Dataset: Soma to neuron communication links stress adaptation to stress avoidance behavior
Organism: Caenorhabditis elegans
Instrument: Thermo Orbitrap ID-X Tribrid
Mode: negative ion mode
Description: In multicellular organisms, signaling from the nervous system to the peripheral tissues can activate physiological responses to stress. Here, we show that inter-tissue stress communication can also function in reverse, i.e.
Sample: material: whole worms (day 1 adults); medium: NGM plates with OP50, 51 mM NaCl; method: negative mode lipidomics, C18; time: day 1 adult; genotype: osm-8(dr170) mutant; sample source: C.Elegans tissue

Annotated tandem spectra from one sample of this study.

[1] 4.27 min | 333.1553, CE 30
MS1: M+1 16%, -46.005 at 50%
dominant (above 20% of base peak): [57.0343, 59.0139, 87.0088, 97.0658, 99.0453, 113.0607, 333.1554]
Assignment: The ion is C15H25O8-. Confidence 0.98.
Assigned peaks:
  57.0343: C3H5O-
  59.0139: C2H3O2-
  87.0088: C3H3O3-
  97.0658: C6H9O-
  99.0453: C5H7O2-
  113.0607: C6H9O2-
  333.1554: C15H25O8- precursor

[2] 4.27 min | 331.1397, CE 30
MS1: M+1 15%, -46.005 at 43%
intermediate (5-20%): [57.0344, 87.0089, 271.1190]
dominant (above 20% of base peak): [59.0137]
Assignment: The ion is C15H23O8-. Confidence 0.99.
Assigned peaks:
  57.0344: C3H5O-
  59.0137: C2H3O2-
  87.0089: C3H3O3-
  271.1190: C13H19O6-

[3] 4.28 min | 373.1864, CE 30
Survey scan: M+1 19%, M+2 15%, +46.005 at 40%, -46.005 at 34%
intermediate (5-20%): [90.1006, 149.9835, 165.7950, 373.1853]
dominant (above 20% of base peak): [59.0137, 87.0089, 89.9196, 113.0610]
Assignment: The ion is C18H29O8-. Confidence 0.98.
Assigned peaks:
  59.0137: C2H3O2-
  87.0089: C3H3O3-
  113.0610: C6H9O2-
  373.1853: C18H29O8- precursor

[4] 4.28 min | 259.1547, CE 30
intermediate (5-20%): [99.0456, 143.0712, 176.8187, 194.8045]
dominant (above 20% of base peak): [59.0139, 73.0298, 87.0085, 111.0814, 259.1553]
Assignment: The ion is C13H23O5-. Confidence 1.00.
Assigned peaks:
  59.0139: C2H3O2-
  73.0298: C3H5O2-
  87.0085: C3H3O3-
  99.0456: C5H7O2-
  111.0814: C7H11O-
  143.0712: C7H11O3-
  259.1553: C13H23O5- precursor

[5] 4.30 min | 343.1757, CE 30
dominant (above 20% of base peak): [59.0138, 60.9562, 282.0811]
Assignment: The ion is C17H27O7-. Confidence 0.92.
Assigned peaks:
  59.0138: C2H3O2-

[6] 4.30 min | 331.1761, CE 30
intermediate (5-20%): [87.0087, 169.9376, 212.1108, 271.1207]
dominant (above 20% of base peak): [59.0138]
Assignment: The ion is C16H27O7-. Confidence 0.98.
Assigned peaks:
  59.0138: C2H3O2-
  87.0087: C3H3O3-

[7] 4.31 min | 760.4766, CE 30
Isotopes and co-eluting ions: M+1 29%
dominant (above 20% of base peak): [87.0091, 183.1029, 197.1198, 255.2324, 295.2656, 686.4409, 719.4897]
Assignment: No confident match or formula.

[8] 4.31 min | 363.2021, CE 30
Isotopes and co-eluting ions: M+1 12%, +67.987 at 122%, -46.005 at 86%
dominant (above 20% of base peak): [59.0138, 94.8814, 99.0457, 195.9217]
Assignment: The ion is C17H31O8-. Confidence 0.91.
Assigned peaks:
  59.0138: C2H3O2-
  99.0457: C5H7O2-

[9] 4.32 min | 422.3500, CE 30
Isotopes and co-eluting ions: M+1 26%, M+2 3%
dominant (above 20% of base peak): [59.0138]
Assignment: No annotation.

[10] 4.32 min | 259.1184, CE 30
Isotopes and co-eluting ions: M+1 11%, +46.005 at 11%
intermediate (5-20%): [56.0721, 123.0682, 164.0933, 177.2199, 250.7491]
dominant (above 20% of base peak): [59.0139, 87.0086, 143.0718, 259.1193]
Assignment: The ion is C12H19O6-. Confidence 0.99.
Assigned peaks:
  59.0139: C2H3O2-
  87.0086: C3H3O3-
  143.0718: C7H11O3-
  259.1193: C12H19O6- precursor

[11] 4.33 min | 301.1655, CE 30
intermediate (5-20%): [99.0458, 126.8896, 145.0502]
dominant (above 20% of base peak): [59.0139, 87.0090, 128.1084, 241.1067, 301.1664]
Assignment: The ion is C15H25O6-. Confidence 1.00.
Assigned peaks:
  59.0139: C2H3O2-
  87.0090: C3H3O3-
  99.0458: C5H7O2-
  145.0502: C6H9O4-
  301.1664: C15H25O6- precursor

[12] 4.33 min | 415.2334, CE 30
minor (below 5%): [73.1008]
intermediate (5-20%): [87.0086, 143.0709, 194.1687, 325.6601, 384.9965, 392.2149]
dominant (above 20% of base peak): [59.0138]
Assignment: The ion is C21H35O8-. Confidence 0.98.
Assigned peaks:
  59.0138: C2H3O2-
  87.0086: C3H3O3-
  143.0709: C7H11O3-
